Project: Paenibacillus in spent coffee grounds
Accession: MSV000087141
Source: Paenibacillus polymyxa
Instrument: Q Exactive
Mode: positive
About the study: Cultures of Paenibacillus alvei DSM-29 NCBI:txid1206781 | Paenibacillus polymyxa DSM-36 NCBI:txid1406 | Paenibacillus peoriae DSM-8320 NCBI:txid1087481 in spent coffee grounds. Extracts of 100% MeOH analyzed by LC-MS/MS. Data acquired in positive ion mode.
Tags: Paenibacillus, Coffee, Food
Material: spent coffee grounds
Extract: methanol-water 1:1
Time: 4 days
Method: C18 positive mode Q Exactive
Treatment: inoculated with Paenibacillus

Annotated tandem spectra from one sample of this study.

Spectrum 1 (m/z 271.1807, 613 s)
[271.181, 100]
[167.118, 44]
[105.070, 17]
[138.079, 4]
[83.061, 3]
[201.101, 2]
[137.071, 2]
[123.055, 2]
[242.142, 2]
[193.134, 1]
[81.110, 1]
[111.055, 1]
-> Peaks explained: 167.118 C9H15N2O+, 105.070 C8H9+, 83.061 C4H7N2+. C17H23N2O+; most likely C17H22N2O as [M+H]+. No structure assigned.

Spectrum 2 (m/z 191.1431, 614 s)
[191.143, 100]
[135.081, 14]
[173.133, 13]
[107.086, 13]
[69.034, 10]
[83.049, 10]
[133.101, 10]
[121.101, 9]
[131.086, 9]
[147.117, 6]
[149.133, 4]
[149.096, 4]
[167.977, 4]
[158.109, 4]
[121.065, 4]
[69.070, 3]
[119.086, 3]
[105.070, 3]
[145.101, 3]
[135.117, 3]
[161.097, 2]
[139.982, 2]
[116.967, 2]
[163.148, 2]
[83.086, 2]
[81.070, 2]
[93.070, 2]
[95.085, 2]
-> Assigned ions: 173.133 C13H17+, 135.081 C9H11O+, 107.086 C8H11+. C13H19O+; most likely C13H18O as [M+H]+. No structure assigned. Class: Organooxygen compounds.
Structure candidates for C13H18O [M+H]+, most likely first: 4-[(E)-but-2-enylidene]-3,5,5-trimethylcyclohex-2-en-1-one, CC=CC=C1C(C)=CC(=O)CC1(C)C (0.28); Damascenone, CC=CC(=O)C1=C(C)C=CCC1(C)C (0.26); 1,5,9-trimethylbicyclo[4.3.1]deca-4,8-dien-3-one, CC1=CC(=O)CC2(C)CC1CC=C2C (0.04); 4,8,8a-trimethyl-1,4a,5,6-tetrahydronaphthalen-2-one, CC1=CC(=O)CC2(C)C(C)=CCCC12 (0.04); 5,5,7-trimethyl-3,4,4a,6-tetrahydronaphthalen-2-one, CC1=CC2=CC(=O)CCC2C(C)(C)C1 (0.03); not listed (0.35)

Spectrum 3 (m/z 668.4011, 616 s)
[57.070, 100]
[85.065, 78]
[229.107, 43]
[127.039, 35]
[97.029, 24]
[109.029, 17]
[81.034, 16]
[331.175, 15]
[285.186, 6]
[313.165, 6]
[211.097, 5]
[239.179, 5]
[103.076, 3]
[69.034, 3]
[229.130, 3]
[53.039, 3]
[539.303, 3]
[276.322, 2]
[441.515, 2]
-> Main product ions: 85.065 C5H9O+, 57.070 C4H9+. C35H58NO11+; most likely C35H54O11 as [M+NH4]+. No structure assigned. Class: Prenol lipids.
Structure candidates for C35H54O11 [M+NH4]+, most likely first: C=C1C2CCC3C4(C)CC(OC5OC(CO)C(O)C(OC(=O)CC(C)C)C5OC(=O)CC(C)C)CC(C(=O)O)C4CCC3(C2)C1O (in silico) (0.16); not listed (0.84)

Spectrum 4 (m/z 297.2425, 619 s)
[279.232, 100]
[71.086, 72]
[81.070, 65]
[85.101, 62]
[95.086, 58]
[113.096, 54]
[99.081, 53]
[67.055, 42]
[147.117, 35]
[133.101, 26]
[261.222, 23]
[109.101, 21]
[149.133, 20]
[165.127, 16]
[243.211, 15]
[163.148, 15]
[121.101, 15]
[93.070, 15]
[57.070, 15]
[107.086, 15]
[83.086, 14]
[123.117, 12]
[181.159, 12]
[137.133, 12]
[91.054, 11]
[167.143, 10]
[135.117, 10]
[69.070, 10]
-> Fragment formulas: 279.232 C18H31O2+, 71.086 C5H11+. Composition C18H33O3+; not identified further.

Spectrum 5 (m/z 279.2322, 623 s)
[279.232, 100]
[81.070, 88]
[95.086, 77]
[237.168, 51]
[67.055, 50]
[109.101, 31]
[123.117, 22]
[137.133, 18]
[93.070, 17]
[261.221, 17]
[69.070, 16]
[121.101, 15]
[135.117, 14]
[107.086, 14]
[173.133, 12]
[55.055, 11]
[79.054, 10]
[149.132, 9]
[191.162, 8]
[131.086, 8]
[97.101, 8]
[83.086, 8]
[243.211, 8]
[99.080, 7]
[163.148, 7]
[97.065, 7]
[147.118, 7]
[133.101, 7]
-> Fragment formulas: 137.133 C10H17+, 123.117 C9H15+, 109.101 C8H13+, 95.086 C7H11+, 81.070 C6H9+, 67.055 C5H7+. Composition C18H31O2+; not identified further. Class: Fatty Acyls. May be an in-source fragment.

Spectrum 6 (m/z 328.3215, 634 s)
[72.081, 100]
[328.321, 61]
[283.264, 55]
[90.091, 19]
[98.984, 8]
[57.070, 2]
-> Peaks explained: 283.264 C18H35O2+, 90.091 C4H12NO+, 72.081 C4H10N+. C20H42NO2+; most likely C20H41NO2 as [M+H]+. No structure assigned. Class: Fatty Acyls.
Structure candidates for C20H41NO2 [M+H]+, most likely first: 2-(dimethylamino)ethyl hexadecanoate, CCCCCCCCCCCCCCCC(=O)OCCN(C)C (0.16); 1-(dimethylamino)ethyl hexadecanoate, CCCCCCCCCCCCCCCC(=O)OC(C)N(C)C (0.09); not listed (0.75)

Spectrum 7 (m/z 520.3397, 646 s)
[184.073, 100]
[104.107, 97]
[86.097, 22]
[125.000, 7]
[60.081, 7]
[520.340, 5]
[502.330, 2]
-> Fragment formulas: 184.073 C5H15NO4P+, 125.000 C2H6O4P+, 104.107 C5H14NO+, 86.097 C5H12N+. LPC 18:2, C26H50NO7P, [M+H]+; lysophosphatidylcholine by its class-specific fragments. Double-bond position and branching are not determined.

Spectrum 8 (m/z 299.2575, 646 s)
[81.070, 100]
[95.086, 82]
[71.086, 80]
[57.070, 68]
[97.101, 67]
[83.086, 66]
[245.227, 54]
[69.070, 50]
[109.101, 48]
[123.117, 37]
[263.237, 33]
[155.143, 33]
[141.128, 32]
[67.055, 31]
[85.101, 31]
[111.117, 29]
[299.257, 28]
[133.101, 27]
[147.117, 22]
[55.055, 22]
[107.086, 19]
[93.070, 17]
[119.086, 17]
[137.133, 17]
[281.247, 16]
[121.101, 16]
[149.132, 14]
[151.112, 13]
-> Assigned ions: 95.086 C7H11+, 81.070 C6H9+, 71.086 C5H11+, 57.070 C4H9+. C18H35O3+; most likely C18H34O3 as [M+H]+. No structure assigned. Class: Fatty Acyls.
Structure candidates for C18H34O3 [M+H]+, most likely first: 9-Oxooctadecanoic acid, CCCCCCCCCC(=O)CCCCCCCC(=O)O (0.46); 10-Oxooctadecanoic acid, CCCCCCCCC(=O)CCCCCCCCC(=O)O (0.05); FA 18:1+1O, CCCCCCCCC1OC1CCCCCCCC(=O)O (0.04); not listed (0.45)

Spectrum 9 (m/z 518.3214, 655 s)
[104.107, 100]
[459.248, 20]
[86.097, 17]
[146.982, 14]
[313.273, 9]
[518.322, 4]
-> Main product ions: 459.248 C21H41NaO7P+, 104.107 C5H14NO+. C24H50NO7P, seen as [M+Na]+: LPC 16:0. Class: lysophosphatidylcholine.

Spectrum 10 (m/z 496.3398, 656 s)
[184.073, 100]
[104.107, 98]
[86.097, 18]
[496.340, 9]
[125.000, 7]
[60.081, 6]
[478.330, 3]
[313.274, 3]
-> Peaks explained: 184.073 C5H15NO4P+, 125.000 C2H6O4P+, 104.107 C5H14NO+, 86.097 C5H12N+, 60.081 C3H10N+. lysophosphatidylcholine; LPC 16:0; C24H50NO7P; [M+H]+.

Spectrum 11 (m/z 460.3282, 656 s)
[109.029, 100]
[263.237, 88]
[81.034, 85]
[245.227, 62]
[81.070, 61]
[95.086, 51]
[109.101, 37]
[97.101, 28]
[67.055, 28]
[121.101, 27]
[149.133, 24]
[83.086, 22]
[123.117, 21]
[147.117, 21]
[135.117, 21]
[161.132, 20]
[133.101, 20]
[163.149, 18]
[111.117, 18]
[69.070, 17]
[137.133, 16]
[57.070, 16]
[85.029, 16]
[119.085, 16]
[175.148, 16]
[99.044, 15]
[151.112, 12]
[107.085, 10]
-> Peaks explained: 263.237 C18H31O+, 109.029 C6H5O2+. C24H46NO7+; most likely C24H42O7 as [M+NH4]+. No structure assigned.

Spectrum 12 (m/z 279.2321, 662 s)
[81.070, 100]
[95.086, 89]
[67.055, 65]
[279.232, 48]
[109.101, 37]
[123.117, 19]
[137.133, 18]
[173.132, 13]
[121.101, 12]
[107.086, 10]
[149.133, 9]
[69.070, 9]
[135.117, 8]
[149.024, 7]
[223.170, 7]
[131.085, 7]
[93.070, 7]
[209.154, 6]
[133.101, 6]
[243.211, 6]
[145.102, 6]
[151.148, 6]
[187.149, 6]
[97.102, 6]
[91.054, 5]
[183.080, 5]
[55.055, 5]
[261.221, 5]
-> Peaks explained: 95.086 C7H11+, 81.070 C6H9+, 67.055 C5H7+. Composition C18H31O2+; not identified further. Class: Fatty Acyls.

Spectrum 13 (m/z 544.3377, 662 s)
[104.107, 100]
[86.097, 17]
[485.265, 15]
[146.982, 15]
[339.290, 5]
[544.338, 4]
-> Fragments: 485.265 C23H43NaO7P+, 146.982 C2H5NaO4P+, 104.107 C5H14NO+, 86.097 C5H12N+. LPC 18:1, C26H52NO7P, [M+Na]+ (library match). The chain is known only by its carbons and double bonds.

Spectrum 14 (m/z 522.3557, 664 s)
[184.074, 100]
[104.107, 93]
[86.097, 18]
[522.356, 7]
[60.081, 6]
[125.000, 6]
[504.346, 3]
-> Main product ions: 184.074 C5H15NO4P+, 104.107 C5H14NO+. LPC 18:1, C26H52NO7P, [M+H]+; lysophosphatidylcholine by its class-specific fragments.

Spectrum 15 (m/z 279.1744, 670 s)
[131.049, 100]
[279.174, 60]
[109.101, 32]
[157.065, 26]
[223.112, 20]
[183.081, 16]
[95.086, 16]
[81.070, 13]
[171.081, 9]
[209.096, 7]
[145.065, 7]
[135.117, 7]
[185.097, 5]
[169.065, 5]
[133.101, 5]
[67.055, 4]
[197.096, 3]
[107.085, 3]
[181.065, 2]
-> Peaks explained: 223.112 C16H15O+, 183.081 C13H11O+, 157.065 C11H9O+, 131.049 C9H7O+, 109.101 C8H13+, 95.086 C7H11+. Composition C20H23O+; not identified further.

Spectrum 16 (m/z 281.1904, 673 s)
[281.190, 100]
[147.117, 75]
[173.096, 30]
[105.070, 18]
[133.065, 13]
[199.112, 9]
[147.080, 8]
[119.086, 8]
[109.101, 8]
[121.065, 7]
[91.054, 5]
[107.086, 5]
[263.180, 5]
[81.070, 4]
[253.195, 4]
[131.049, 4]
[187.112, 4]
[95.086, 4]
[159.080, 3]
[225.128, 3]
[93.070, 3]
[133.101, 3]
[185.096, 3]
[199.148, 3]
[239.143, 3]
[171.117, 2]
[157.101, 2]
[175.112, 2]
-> Main product ions: 199.112 C14H15O+, 173.096 C12H13O+, 147.117 C11H15+, 147.080 C10H11O+, 133.065 C9H9O+, 105.070 C8H9+. Composition C20H25O+; not identified further.

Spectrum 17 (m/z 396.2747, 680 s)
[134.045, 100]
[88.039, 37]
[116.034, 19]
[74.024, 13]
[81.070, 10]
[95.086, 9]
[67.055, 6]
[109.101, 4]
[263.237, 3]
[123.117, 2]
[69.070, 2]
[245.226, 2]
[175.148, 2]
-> Assigned ions: 134.045 C4H8NO4+, 116.034 C4H6NO3+, 88.039 C3H6NO2+. C22H38NO5+; most likely C22H37NO5 as [M+H]+. No structure assigned. Class: Carboxylic acids and derivatives.

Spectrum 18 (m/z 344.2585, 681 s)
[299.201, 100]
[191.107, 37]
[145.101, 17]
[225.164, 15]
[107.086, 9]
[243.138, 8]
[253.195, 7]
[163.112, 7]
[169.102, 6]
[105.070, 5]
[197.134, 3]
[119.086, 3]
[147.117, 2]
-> Fragments: 299.201 C20H27O2+, 243.138 C16H19O2+, 225.164 C17H21+, 191.107 C12H15O2+, 145.101 C11H13+, 107.086 C8H11+. Composition C22H34NO2+; not identified further.

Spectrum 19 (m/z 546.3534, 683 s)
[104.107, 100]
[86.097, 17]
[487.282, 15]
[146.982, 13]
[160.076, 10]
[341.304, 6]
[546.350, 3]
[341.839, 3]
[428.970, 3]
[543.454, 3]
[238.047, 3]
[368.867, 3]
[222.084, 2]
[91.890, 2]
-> Neutral losses: C3H9N (trimethylamine) to 487.282. Characteristic ions: 104.107 choline. Lipid LPC 18:0 (C26H54NO7P, [M+Na]+), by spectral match. Class: lysophosphatidylcholine.

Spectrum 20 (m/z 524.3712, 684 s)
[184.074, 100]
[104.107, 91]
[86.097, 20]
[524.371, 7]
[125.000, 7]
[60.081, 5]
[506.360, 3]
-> Peaks explained: 184.074 C5H15NO4P+, 104.107 C5H14NO+. LPC 18:0, C26H54NO7P, [M+H]+; lysophosphatidylcholine by its class-specific fragments.
